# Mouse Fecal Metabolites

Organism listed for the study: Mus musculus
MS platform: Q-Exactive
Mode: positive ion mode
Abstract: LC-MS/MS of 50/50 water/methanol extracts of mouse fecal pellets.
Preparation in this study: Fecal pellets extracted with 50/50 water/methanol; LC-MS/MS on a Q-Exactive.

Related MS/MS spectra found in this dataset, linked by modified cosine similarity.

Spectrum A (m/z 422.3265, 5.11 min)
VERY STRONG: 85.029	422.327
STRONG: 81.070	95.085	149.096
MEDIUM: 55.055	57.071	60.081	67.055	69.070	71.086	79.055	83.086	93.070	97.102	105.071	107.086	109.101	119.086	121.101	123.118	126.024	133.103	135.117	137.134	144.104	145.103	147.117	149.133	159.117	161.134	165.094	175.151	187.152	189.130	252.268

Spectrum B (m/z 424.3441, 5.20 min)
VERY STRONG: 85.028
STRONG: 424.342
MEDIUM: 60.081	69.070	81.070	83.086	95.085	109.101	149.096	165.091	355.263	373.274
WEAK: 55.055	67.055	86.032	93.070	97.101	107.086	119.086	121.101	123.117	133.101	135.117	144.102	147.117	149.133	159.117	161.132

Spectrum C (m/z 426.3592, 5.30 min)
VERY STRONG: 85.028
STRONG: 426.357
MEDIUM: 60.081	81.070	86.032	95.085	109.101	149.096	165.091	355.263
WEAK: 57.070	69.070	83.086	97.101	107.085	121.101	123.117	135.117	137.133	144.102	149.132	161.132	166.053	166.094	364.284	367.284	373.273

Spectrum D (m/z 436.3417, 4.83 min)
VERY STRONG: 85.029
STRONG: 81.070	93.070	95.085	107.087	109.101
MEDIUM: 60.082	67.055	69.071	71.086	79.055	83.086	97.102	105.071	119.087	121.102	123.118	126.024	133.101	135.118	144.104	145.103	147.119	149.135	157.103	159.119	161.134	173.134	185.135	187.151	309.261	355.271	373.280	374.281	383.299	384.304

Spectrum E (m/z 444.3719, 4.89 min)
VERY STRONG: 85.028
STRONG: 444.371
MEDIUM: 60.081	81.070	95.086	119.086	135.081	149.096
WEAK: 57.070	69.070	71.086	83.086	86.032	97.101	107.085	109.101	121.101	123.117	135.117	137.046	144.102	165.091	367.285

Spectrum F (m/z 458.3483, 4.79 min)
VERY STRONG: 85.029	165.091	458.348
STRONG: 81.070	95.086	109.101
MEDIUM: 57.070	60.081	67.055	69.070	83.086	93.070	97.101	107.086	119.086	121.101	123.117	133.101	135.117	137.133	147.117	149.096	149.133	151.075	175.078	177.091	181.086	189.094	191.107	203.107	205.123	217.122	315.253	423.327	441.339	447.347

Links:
C = B +H2 (2.015)
F = C +O2 (31.989)
E = B +H4O (20.028)
B = A +H2 (2.018)
D = B +C (11.998)

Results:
C: CAR 18:1, C25H47NO4, [M+H]+; acylcarnitine by its class-specific fragments.
B: Composition C25H46NO4+; not identified further. Likely class: Fatty Acyls.
F: Fragment formulas: 165.091 C10H13O2+, 109.101 C8H13+, 95.086 C7H11+, 85.029 C4H5O2+, 81.070 C6H9+, 60.081 C3H10N+. CAR 18:1;O2, C25H47NO6, [M+H]+; acylcarnitine by its class-specific fragments.
E: C25H50NO5+; most likely C25H49NO5 as [M+H]+. No structure assigned. Likely class: Fatty Acyls.
A: Composition C25H44NO4+; not identified further. Likely class: Fatty Acyls.
D: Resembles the [M+H]+ spectrum of CAR 20:4 (m/z 448.3421); the precursor differs by -C. Likely C26H45NO4, observed as [M+H]+. The scaffold is a hypothesis.
